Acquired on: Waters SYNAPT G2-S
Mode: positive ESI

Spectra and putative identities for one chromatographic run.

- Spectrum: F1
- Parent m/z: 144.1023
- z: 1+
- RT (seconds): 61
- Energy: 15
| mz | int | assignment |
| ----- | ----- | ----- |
| 100.077 | 1 | C5H10NO+ (loss of C2H4O) |
| 102.056 | 5 | C4H8NO2+ (loss of C3H6) |
| 115.054 | 1 |  |
| 144.102 | 100 | precursor |
//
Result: Composition C7H14NO2+; not identified further.

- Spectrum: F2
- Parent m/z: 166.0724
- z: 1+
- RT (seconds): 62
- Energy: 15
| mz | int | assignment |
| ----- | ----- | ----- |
| 105.040 | 4 |  |
| 107.024 | 5 | C5H3N2O+ (loss of CH5N3) |
| 109.078 | 6 |  |
| 110.035 | 59 | C4H4N3O+ (loss of C2H4N2) |
| 121.052 | 8 | C5H5N4+ (loss of CH3NO) |
| 124.050 | 20 | C5H6N3O+ (loss of CH2N2) |
| 125.021 | 6 |  |
| 125.047 | 4 |  |
| 126.027 | 5 |  |
| 135.030 | 30 | C5H3N4O+ (loss of CH5N) |
| 140.055 | 3 |  |
| 141.041 | 6 |  |
| 141.058 | 3 |  |
| 142.060 | 4 |  |
| 148.038 | 3 |  |
| 148.061 | 4 |  |
| 149.047 | 100 | C6H5N4O+ (loss of NH3) |
| 150.046 | 4 |  |
| 152.004 | 3 |  |
| 152.010 | 7 |  |
| 152.055 | 4 |  |
| 153.012 | 4 |  |
| 157.165 | 3 |  |
| 166.074 | 27 | precursor |
//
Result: Likely formula C6H7N5O ([M+H]+, ion C6H8N5O+). Class: Imidazopyrimidines.
Possible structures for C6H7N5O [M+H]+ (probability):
1-Methylguanine, Cn1c(N)nc2nc[nH]c2c1=O (28%)
7-MeG, Cn1cnc2nc(N)nc(O)c21 (6%)
2-amino-9-methanidyl-1,9-dihydropurin-9-ium-6-one, [CH2-][NH+]1C=Nc2c1nc(N)[nH]c2=O (5%)
other (61%)

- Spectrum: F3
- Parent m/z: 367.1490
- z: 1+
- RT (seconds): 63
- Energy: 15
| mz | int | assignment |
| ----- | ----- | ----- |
| 117.059 | 19 |  |
| 118.066 | 22 | C8H8N+ |
| 129.066 | 10 | C5H9N2O2+ |
| 129.070 | 32 | C10H9+ |
| 130.065 | 50 | C9H8N+ |
| 132.046 | 10 |  |
| 132.082 | 28 | C9H10N+ |
| 142.067 | 12 |  |
| 143.074 | 19 |  |
| 144.080 | 73 | C10H10N+ |
| 146.060 | 19 | C9H8NO+ |
| 154.065 | 45 |  |
| 155.069 | 11 |  |
| 156.081 | 100 | C11H10N+ |
| 157.087 | 15 |  |
| 158.097 | 34 | C11H12N+ |
| 160.077 | 28 | C10H10NO+ |
| 167.073 | 16 |  |
| 168.081 | 47 | C12H10N+ |
| 169.084 | 12 |  |
| 170.060 | 99 | C11H8NO+ |
| 170.097 | 15 | C12H12N+ |
| 172.076 | 10 |  |
| 180.082 | 23 | C13H10N+ |
| 182.061 | 72 | C12H8NO+ |
| 183.068 | 30 |  |
| 183.092 | 13 | C12H11N2+ |
| 184.075 | 85 | C12H10NO+ |
| 188.071 | 34 | C11H10NO2+ |
| 194.058 | 10 |  |
| 202.086 | 62 | C12H12NO2+ |
| 212.071 | 20 |  |
| 229.097 | 23 | C13H13N2O2+ |
| 230.081 | 37 | C13H12NO3+ |
| 231.083 | 10 |  |
| 332.111 | 12 | C17H18NO6+ (loss of H2O + NH3) |
//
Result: Formula C17H22N2O7, ion [M+H]+. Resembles 1-beta-D-Glucopyranosyl-L-tryptophan (NC(Cc1cn(C2OC(CO)C(O)C(O)C2O)c2ccccc12)C(=O)O) but not peak for peak; possibly an isomer.

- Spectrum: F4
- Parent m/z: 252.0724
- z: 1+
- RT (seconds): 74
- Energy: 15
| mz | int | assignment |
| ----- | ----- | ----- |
| 107.023 | 7 |  |
| 110.072 | 16 | C5H8N3+ |
| 119.036 | 58 | C5H3N4+ |
| 120.037 | 6 |  |
| 120.045 | 14 | C7H6NO+ |
| 121.052 | 18 |  |
| 122.073 | 7 |  |
| 123.054 | 9 |  |
| 124.031 | 6 |  |
| 127.056 | 8 |  |
| 134.059 | 9 |  |
| 135.031 | 9 |  |
| 135.066 | 18 | C6H7N4+ |
| 136.061 | 22 |  |
| 136.065 | 16 |  |
| 137.060 | 13 |  |
| 148.061 | 38 |  |
| 149.053 | 10 |  |
| 150.067 | 37 | C7H8N3O+ |
| 161.073 | 8 |  |
| 162.079 | 100 | C7H8N5+ (loss of C2H2O4) |
| 163.082 | 6 |  |
| 164.083 | 16 | C8H10N3O+ (loss of CN2O3) |
| 167.072 | 7 |  |
| 177.784 | 8 |  |
| 188.055 | 18 |  |
| 191.072 | 8 |  |
| 192.053 | 10 |  |
| 193.056 | 7 |  |
| 194.963 | 8 |  |
| 196.071 | 10 | C8H10N3O3+ (loss of CN2O) |
| 206.068 | 9 | C8H8N5O2+ (loss of CH2O2) |
| 210.086 | 9 |  |
| 234.065 | 7 |  |
| 240.090 | 8 |  |
| 241.063 | 8 |  |
//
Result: Likely formula C9H9N5O4 ([M+H]+, ion C9H10N5O4+).
Possible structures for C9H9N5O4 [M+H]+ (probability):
2-(9H-purin-6-ylamino)butanedioic acid, O=C(O)CC(Nc1ncnc2[nH]cnc12)C(=O)O (38%)
2-([1,2,4]triazolo[4,3-a]pyrazin-8-ylamino)butanedioic acid, O=C(O)CC(Nc1nccn2cnnc12)C(=O)O (4%)
other (58%)

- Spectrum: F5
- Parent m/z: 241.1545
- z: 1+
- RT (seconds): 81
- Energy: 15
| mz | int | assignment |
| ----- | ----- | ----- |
| 111.046 | 1 |  |
| 115.089 | 1 |  |
| 119.053 | 1 |  |
| 124.074 | 1 |  |
| 126.056 | 1 | C6H8NO2+ |
| 126.091 | 1 |  |
| 128.107 | 6 | C7H14NO+ |
| 130.049 | 1 |  |
| 133.051 | 1 |  |
| 136.937 | 1 |  |
| 144.102 | 3 | C7H14NO2+ (loss of C5H7NO) |
| 152.103 | 1 |  |
| 157.100 | 1 |  |
| 158.079 | 1 |  |
| 168.102 | 2 | C9H14NO2+ (loss of C3H7NO) |
| 179.121 | 1 |  |
| 184.984 | 1 |  |
| 196.097 | 15 | C10H14NO3+ (loss of C2H7N) |
| 197.101 | 1 |  |
| 213.160 | 3 | C11H21N2O2+ (loss of CO) |
| 238.051 | 1 |  |
| 241.154 | 100 | precursor |
//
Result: Composition C12H21N2O3+; not identified further.

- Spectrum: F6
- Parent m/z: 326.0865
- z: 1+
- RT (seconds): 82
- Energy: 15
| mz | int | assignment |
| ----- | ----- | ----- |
| 121.029 | 4 |  |
| 122.062 | 14 |  |
| 132.044 | 6 | C8H6NO+ |
| 133.028 | 7 | C8H5O2+ |
| 136.062 | 32 | C4H10NO4+ |
| 150.055 | 100 | C8H8NO2+ |
| 151.058 | 10 |  |
//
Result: Likely formula C14H15NO8 ([M+H]+, ion C14H16NO8+). Class: Organooxygen compounds.

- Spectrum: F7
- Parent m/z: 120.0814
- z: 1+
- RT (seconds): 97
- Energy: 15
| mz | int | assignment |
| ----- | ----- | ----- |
| 103.055 | 100 | C8H7+ (loss of NH3) |
| 118.063 | 8 |  |
| 120.081 | 56 | precursor |
//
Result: Composition C8H10N+; not identified further.

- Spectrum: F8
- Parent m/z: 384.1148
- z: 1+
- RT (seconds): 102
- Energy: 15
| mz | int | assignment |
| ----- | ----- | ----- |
| 102.968 | 4 |  |
| 107.062 | 3 |  |
| 108.057 | 4 |  |
| 110.071 | 13 |  |
| 111.078 | 5 |  |
| 119.036 | 6 | C5H3N4+ |
| 120.054 | 4 |  |
| 121.050 | 5 |  |
| 128.071 | 3 |  |
| 135.068 | 9 |  |
| 136.064 | 16 |  |
| 148.066 | 4 |  |
| 156.081 | 7 |  |
| 157.083 | 4 |  |
| 160.060 | 5 |  |
| 162.077 | 50 |  |
| 175.063 | 4 |  |
| 188.056 | 29 |  |
| 189.035 | 3 |  |
| 190.057 | 7 |  |
| 192.051 | 16 |  |
| 210.079 | 4 |  |
| 216.993 | 3 |  |
| 234.062 | 11 |  |
| 235.065 | 7 |  |
| 235.099 | 3 |  |
| 239.123 | 3 |  |
| 252.072 | 100 |  |
| 253.066 | 4 |  |
| 253.076 | 6 |  |
| 253.092 | 5 |  |
| 254.078 | 3 |  |
| 269.170 | 4 |  |
| 302.051 | 3 |  |
//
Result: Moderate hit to S-N6-succinyladenosine, O=C(O)CC(Nc1ncnc2c1ncn2C1OC(CO)C(O)C1O)C(=O)O; C14H17N5O8 as [M+H]+. The formula is firmer than the structure.

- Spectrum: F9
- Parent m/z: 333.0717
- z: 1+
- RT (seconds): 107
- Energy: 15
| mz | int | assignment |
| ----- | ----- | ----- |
| 105.072 | 5 |  |
| 109.066 | 28 | C7H9O+ |
| 132.080 | 5 | C9H10N+ |
| 136.079 | 4 |  |
| 137.060 | 28 | C8H9O2+ |
| 138.063 | 6 |  |
| 139.055 | 5 | C11H7+ |
| 141.105 | 6 |  |
| 142.067 | 4 |  |
| 144.080 | 7 | C10H10N+ |
| 144.100 | 5 |  |
| 144.104 | 4 |  |
| 154.065 | 13 | C11H8N+ |
| 155.070 | 6 |  |
| 160.076 | 100 | C10H10NO+ |
| 166.066 | 10 | C12H8N+ |
| 167.051 | 10 |  |
| 167.076 | 5 |  |
| 170.060 | 5 | C11H8NO+ |
| 176.037 | 3 |  |
| 180.079 | 4 |  |
| 182.058 | 6 |  |
| 183.070 | 8 |  |
| 184.075 | 7 | C12H10NO+ |
| 194.060 | 6 | C13H8NO+ |
| 195.228 | 3 |  |
| 196.058 | 3 |  |
| 197.093 | 4 |  |
| 198.055 | 8 | C12H8NO2+ |
| 202.074 | 7 |  |
| 212.068 | 4 |  |
| 222.056 | 18 | C14H8NO2+ |
| 223.058 | 9 |  |
| 243.135 | 4 |  |
| 251.058 | 8 |  |
| 289.127 | 6 |  |
//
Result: Precursor ion composition C15H13N2O7+; no structure assigned.

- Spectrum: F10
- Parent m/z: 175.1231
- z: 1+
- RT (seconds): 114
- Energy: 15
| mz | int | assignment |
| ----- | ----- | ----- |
| 103.055 | 11 | C8H7+ (loss of C3H8N2) |
| 106.066 | 23 | C7H8N+ (loss of C4H7N) |
| 107.073 | 8 |  |
| 115.054 | 26 | C9H7+ (loss of C2H8N2) |
| 116.059 | 10 |  |
| 117.058 | 44 |  |
| 118.061 | 10 |  |
| 118.065 | 19 | C8H8N+ (loss of C3H7N) |
| 120.081 | 28 | C8H10N+ (loss of C3H5N) |
| 129.070 | 8 | C10H9+ (loss of CH6N2) |
| 130.065 | 36 | C9H8N+ (loss of C2H7N) |
| 131.072 | 32 |  |
| 132.043 | 7 |  |
| 132.068 | 30 |  |
| 132.081 | 58 | C9H10N+ (loss of C2H5N) |
| 133.076 | 8 | C8H9N2+ (loss of C3H6) |
| 133.083 | 9 |  |
| 133.089 | 33 |  |
| 134.093 | 15 |  |
| 134.099 | 11 |  |
| 135.068 | 8 |  |
| 141.069 | 8 |  |
| 142.064 | 17 |  |
| 143.073 | 93 |  |
| 146.095 | 29 | C10H12N+ (loss of CH3N) |
| 147.092 | 12 | C9H11N2+ (loss of C2H4) |
| 147.104 | 13 |  |
| 148.112 | 91 | C10H14N+ (loss of HCN) |
| 149.115 | 9 |  |
| 156.081 | 11 |  |
| 157.088 | 12 |  |
| 158.097 | 73 | C11H12N+ (loss of NH3) |
| 159.091 | 29 | C10H11N2+ (loss of CH4) |
| 160.075 | 7 |  |
| 160.099 | 40 |  |
| 175.123 | 100 | precursor |
//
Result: Likely formula C11H14N2 ([M+H]+, ion C11H15N2+).

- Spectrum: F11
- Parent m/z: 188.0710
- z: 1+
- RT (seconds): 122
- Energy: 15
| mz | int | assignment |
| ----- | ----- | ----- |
| 116.050 | 56 | C8H6N+ (loss of C3H4O2) |
| 117.053 | 6 |  |
| 144.045 | 100 | C9H6NO+ (loss of C2H4O) |
| 145.048 | 8 |  |
| 162.055 | 21 | C9H8NO2+ (loss of C2H2) |
//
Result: Composition C11H10NO2+; not identified further.

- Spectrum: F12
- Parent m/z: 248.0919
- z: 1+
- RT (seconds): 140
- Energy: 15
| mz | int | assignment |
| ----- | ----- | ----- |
| 106.040 | 29 |  |
| 117.035 | 96 | C8H5O+ |
| 117.057 | 19 |  |
| 119.086 | 16 | C9H11+ |
| 120.080 | 30 | C8H10N+ |
| 128.061 | 16 |  |
| 130.050 | 100 | C5H8NO3+ |
| 131.088 | 25 |  |
| 132.082 | 14 | C9H10N+ |
| 132.974 | 17 |  |
| 133.064 | 16 | C9H9O+ |
| 133.090 | 17 |  |
| 134.097 | 29 | C9H12N+ |
| 136.075 | 34 | C8H10NO+ |
| 136.080 | 19 |  |
| 141.070 | 28 | C11H9+ |
| 145.030 | 77 | C9H5O2+ |
| 146.097 | 42 | C10H12N+ |
| 147.064 | 16 |  |
| 148.113 | 45 | C10H14N+ (loss of C3O4) |
| 149.060 | 35 | C9H9O2+ (loss of C4H5NO2) |
| 152.054 | 17 |  |
| 155.083 | 25 |  |
| 161.998 | 19 |  |
| 177.051 | 14 |  |
| 177.056 | 67 | C10H9O3+ (loss of C3H5NO) |
| 178.065 | 17 |  |
| 181.073 | 29 |  |
| 187.148 | 17 |  |
| 187.979 | 18 |  |
| 194.088 | 16 |  |
| 201.105 | 22 |  |
| 202.088 | 14 | C12H12NO2+ (loss of CH2O2) |
| 213.103 | 17 |  |
| 223.088 | 41 |  |
| 233.175 | 18 |  |
//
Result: Best ion formula, uncertain: C13H14NO4+.
